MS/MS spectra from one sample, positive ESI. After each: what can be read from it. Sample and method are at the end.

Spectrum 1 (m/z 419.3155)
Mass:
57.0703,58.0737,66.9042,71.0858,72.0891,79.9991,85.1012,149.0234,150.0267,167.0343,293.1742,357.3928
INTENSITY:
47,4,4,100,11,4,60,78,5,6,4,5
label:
C4H9+,-,-,C5H11+,-,-,C6H13+,C8H5O3+,-,-,C17H25O4+,-
ID: [M+H]+ of Diisononyl phthalate (C26H42O4); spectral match. CC(C)CCCCCCOC(=O)c1ccccc1C(=O)OCCCCCCC(C)C A positional isomer or stereoisomer could give the same spectrum. Belongs to Benzenoids / Benzene and substituted derivatives. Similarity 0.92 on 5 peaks. It comes off at 7.6 min.

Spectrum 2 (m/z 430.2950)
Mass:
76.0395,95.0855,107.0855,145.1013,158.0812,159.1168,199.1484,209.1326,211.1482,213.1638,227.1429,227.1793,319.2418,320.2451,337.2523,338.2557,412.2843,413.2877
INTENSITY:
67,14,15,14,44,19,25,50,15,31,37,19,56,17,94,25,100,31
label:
C2H6NO2+,C7H11+,C8H11+,C11H13+,C7H12NO3+,C12H15+,C15H19+,C16H17+,C16H19+,C16H21+,C16H19O+,C17H23+,C24H31+,-,C24H33O+ (loss of C2H7NO3),-,C26H38NO3+ (loss of H2O),-
ID: Ion formula C26H40NO4+; adduct and structure open. Estimated probability 1.00. It comes off at 3.9 min.

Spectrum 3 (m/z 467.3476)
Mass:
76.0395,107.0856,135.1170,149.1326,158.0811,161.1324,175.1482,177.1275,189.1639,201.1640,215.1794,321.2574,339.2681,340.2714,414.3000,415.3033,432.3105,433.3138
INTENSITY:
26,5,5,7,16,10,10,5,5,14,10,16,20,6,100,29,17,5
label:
C2H6NO2+,-,-,C11H17+,C7H12NO3+,C12H17+,C13H19+,C12H17O+,C14H21+,C15H21+,C16H23+,C24H33+,C24H35O+,-,C26H40NO3+ (loss of 2 H2O + NH3),-,C26H42NO4+ (loss of H2O + NH3),-
ID: C26H43NO5, [M+NH4]+: Glycoursodeoxycholic acid or an isomer (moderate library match). CC(CCC(=O)NCC(=O)O)C1CCC2C3C(O)CC4CC(O)CCC4(C)C3CCC12C. Class: Steroids and steroid derivatives. It comes off at 4.4 min.

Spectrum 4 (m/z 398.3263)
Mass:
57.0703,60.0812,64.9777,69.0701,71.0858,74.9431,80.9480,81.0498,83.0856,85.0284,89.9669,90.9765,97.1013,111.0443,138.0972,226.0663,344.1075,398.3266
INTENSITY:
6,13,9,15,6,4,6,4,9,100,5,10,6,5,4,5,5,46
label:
C4H9+,C3H10N+,-,C5H9+,C5H11+,-,-,-,C6H11+,C4H5O2+,-,-,C7H13+,C6H7O2+,-,-,-,precursor
ID: Ion formula C23H44NO4+; adduct and structure open. Estimated probability 1.00. It comes off at 5.1 min.

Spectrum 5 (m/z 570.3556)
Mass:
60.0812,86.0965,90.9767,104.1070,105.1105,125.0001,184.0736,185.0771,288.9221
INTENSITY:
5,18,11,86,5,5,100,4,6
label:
C3H10N+,C5H12N+,-,C5H14NO+,-,C2H6O4P+,C5H15NO4P+,-,-
ID: lysophosphatidylcholine; LPC 22:5; C30H52NO7P; [M+H]+. Double-bond position and branching are not determined. It comes off at 5.3 min.

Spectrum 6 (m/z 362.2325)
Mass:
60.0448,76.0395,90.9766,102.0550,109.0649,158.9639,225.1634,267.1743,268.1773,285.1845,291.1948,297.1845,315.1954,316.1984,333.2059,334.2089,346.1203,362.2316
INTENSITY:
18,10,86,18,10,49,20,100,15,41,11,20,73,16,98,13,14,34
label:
C2H6NO+,C2H6NO2+,-,C4H8NO2+,C7H9O+,-,C17H21+,C19H23O+ (loss of C2H9NO3),-,C19H25O2+ (loss of C2H7NO2),C18H27O3+ (loss of C3H5NO),C20H25O2+ (loss of CH7NO2),C20H27O3+ (loss of CH5NO),-,C20H29O4+ (loss of CH3N),-,-,precursor
ID: Ion formula C21H32NO4+; adduct and structure open. Estimated probability 0.94. It comes off at 3.0 min.
Ranked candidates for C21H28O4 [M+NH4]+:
  21-Deoxycortisone, CC(=O)C1(O)CCC2C3CCC4=CC(=O)CCC4(C)C3C(=O)CC21C, p=11%
  CC(=O)OC1CCC2(C)CCC3C(C(=O)CC4=CC(=O)CCC43C)C12, p=5%
  something else, p=84%

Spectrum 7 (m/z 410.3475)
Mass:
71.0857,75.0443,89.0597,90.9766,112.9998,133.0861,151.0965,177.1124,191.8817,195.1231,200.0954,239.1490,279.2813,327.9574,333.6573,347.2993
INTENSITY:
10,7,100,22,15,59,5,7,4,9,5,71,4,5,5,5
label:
C5H11+,C3H7O2+,-,-,-,-,C6H15O4+,-,-,C8H19O5+,-,C10H23O6+,-,-,-,-
ID: Likely formula C21H44O6 ([M+NH4]+, ion C21H48NO6+). Likely class: Organooxygen compounds. Estimated probability 0.97. It comes off at 5.6 min.
Ranked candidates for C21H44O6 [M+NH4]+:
  2-[2-[2-[2-(2-undecoxyethoxy)ethoxy]ethoxy]ethoxy]ethanol, CCCCCCCCCCCOCCOCCOCCOCCOCCO, p=43%
  CCCCCCCCCC(C)OCCOCCOCCOCCOCCO, p=19%
  CCCCCCCCC(CC)OCCOCCOCCOCCOCCO, p=6%
  something else, p=32%

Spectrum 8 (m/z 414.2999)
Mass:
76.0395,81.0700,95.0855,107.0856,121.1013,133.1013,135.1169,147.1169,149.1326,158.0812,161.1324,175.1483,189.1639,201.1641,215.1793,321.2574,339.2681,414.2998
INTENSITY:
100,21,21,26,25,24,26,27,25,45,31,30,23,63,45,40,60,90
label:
C2H6NO2+,C6H9+,C7H11+,C8H11+,C9H13+,C10H13+,C10H15+,C11H15+,C11H17+,C7H12NO3+,C12H17+,C13H19+,C14H21+,C15H21+,C16H23+,C24H33+ (loss of C2H7NO3),C24H35O+ (loss of C2H5NO2),precursor
ID: Ion formula C26H40NO3+; adduct and structure open. Likely class: Steroids and steroid derivatives. May be an in-source fragment. Estimated probability 1.00. It comes off at 4.4 min.

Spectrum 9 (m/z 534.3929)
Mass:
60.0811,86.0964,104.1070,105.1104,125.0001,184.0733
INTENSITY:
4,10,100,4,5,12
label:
C3H10N+,C5H12N+,C5H14NO+,-,C2H6O4P+,C5H15NO4P+
ID: Ion formula C28H57NO6P+; adduct and structure open. Estimated probability 0.99. It comes off at 5.7 min.

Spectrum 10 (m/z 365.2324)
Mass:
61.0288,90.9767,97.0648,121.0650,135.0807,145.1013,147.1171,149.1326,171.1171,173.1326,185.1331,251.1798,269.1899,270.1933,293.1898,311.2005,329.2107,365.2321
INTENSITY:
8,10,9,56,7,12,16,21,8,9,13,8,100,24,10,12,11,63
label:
C2H5O2+,-,C6H9O+,C8H9O+,C9H11O+,C11H13+,C11H15+,C11H17+,C13H15+,C13H17+,C14H17+,C19H23+,C19H25O+ (loss of C2H8O4),-,C21H25O+ (loss of H8O4),C21H27O2+ (loss of 3 H2O),C21H29O3+ (loss of 2 H2O),precursor
ID: Likely formula C21H32O5 ([M+H]+, ion C21H33O5+). Likely class: Steroids and steroid derivatives. Estimated probability 0.98. It comes off at 3.3 min.
Ranked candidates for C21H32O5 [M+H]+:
  20alpha-Dihydrocortisol, CC12CCC(=O)C=C1CCC1C2C(O)CC2(C)C1CCC2(O)C(O)CO, p=46%
  CC12C(=CC(=O)CC1O)CCC1C2CCC2(C)C1CCC2(O)C(O)CO, p=8%
  something else, p=46%

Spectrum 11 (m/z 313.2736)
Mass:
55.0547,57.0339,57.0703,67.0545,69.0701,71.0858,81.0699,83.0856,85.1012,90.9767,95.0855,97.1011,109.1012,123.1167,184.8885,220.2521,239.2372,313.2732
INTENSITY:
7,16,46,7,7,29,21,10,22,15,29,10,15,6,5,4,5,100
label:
C4H7+,C3H5O+,C4H9+,C5H7+,C5H9+,C5H11+,C6H9+,C6H11+,C6H13+,-,C7H11+,C7H13+,C8H13+,C9H15+,-,-,C16H31O+ (loss of C3H6O2),precursor
ID: Ion formula C19H37O3+; adduct and structure open. Likely class: Glycerolipids. Estimated probability 1.00. It comes off at 6.5 min.

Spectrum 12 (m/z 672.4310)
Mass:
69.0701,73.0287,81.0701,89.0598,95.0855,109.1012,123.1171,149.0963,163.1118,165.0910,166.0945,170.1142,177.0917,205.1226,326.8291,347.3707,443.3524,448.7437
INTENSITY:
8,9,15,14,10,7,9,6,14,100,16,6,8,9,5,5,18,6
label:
C5H9+,C3H5O2+,C6H9+,C4H9O2+,C7H11+,C8H13+,C9H15+,C10H13O+,C11H15O+,C10H13O2+,-,-,C11H13O2+,C13H17O2+,-,-,C29H47O3+,-
ID: Likely formula C35H58O11 ([M+NH4]+, ion C35H62NO11+). Estimated probability 0.95. It comes off at 5.0 min.

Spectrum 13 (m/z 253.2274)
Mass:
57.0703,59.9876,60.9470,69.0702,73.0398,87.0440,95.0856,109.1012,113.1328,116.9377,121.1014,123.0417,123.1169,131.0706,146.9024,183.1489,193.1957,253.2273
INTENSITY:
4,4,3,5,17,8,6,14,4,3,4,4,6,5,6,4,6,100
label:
C4H9+,-,-,C5H9+,C2H5N2O+,-,C7H11+,C8H13+,C8H17+,-,C9H13+,-,C9H15+,-,-,C10H19N2O+ (loss of C5H10),C14H25+ (loss of CH4N2O),precursor
ID: Ion formula C15H29N2O+; adduct and structure open. Estimated probability 0.97. It comes off at 5.0 min.

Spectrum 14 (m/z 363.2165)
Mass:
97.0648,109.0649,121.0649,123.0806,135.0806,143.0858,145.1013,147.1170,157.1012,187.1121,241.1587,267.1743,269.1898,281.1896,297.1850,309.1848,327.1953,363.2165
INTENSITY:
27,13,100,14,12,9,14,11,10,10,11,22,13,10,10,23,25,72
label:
C6H9O+,C7H9O+,C8H9O+,C8H11O+,C9H11O+,C11H11+,C11H13+,C11H15+,C12H13+,C13H15O+,C17H21O+,C19H23O+ (loss of C2H8O4),C19H25O+ (loss of C2H6O4),C20H25O+ (loss of CH6O4),C20H25O2+ (loss of CH6O3),C21H25O2+ (loss of 3 H2O),C21H27O3+ (loss of 2 H2O),precursor
ID: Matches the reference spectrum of Hydrocortisone. Formula C21H30O5, ion [M+H]+, structure C1(=O)C=C2CCC3C(C(O)CC4(C)C3CCC4(O)C(=O)CO)C2(C)CC1. It comes off at 3.5 min.

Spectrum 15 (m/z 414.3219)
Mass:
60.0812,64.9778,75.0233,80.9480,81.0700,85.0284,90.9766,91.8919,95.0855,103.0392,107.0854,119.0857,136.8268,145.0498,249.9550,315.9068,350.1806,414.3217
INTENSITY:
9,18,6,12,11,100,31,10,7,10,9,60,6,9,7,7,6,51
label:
C3H10N+,-,-,-,C6H9+,C4H5O2+,-,-,C7H11+,C4H7O3+,C8H11+,C9H11+,-,C6H9O4+,-,-,-,precursor
ID: [M+H]+ of CAR 16:1;O, C23H43NO5 (rule-based lipid annotation). It comes off at 4.7 min.

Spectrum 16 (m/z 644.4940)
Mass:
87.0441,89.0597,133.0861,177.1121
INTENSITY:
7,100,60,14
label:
C4H7O2+,C4H9O2+,C6H13O3+,C8H17O4+
ID: Level 3: related to the [M+NH4]+ ion of Polidocanol, CCCCCCCCCCCCOCCOCCOCCOCCOCCOCCOCCOCCOCCO, with +C2H4O (+44.0262 Da). So [M+NH4]+ of C32H66O11. Treat the relationship as a lead only. It comes off at 5.9 min.

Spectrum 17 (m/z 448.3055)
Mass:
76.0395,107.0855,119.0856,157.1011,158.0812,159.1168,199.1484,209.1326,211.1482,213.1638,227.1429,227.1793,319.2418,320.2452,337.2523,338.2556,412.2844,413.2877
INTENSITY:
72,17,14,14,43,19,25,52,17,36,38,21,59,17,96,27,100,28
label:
C2H6NO2+,C8H11+,C9H11+,C12H13+,C7H12NO3+,C12H15+,C15H19+,C16H17+,C16H19+,C16H21+,C16H19O+,C17H23+,C24H31+,-,C24H33O+,-,C26H38NO3+ (loss of 2 H2O),-
ID: Level 2: glycocholic acid | C26H43NO6 | [M+H-H2O]+ | CC(CCC(O)=NCC(=O)O)C1CCC2C3C(O)CC4CC(O)CCC4(C)C3CC(O)C12C. (Steroids and steroid derivatives). It comes off at 3.9 min.

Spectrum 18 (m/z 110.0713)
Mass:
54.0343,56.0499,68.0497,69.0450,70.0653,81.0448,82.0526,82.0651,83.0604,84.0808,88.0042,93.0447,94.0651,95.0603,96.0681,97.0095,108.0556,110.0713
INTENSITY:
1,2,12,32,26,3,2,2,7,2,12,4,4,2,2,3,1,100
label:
-,-,C4H6N+ (loss of CH2N2),C3H5N2+ (loss of C2H3N),C4H8N+ (loss of CN2),-,-,-,C4H7N2+ (loss of HCN),-,-,C5H5N2+ (loss of NH3),-,-,-,-,-,precursor
ID: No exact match. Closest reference: Betazole, NCCc1cc[nH]n1 ([M+H]+ 112.0869), shifted by -2.0157 (-H2). Ion C5H8N3+, neutral C5H7N3. The formula is firmer than the structure. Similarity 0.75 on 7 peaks. It comes off at 8.2 min.

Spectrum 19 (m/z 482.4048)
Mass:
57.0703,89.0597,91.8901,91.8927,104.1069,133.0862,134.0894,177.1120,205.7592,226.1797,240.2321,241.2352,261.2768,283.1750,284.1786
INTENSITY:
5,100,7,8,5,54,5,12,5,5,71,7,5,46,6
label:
C4H9+,-,-,-,-,-,-,-,-,C13H24NO2+,C15H30NO+,-,-,C12H27O7+,-
ID: Ion formula C25H56NO7+; adduct and structure open. Likely class: Organooxygen compounds. Estimated probability 0.98. It comes off at 6.6 min.

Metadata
Organism: Homo sapiens
Instrument: Q Exactive
Preparation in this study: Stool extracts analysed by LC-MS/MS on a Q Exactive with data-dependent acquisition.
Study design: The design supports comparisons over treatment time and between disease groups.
Clinical group: ulcerative colitis
Material: feces
Time: week 3
Project: Untargeted Metabolomics Samples UCSD
Repository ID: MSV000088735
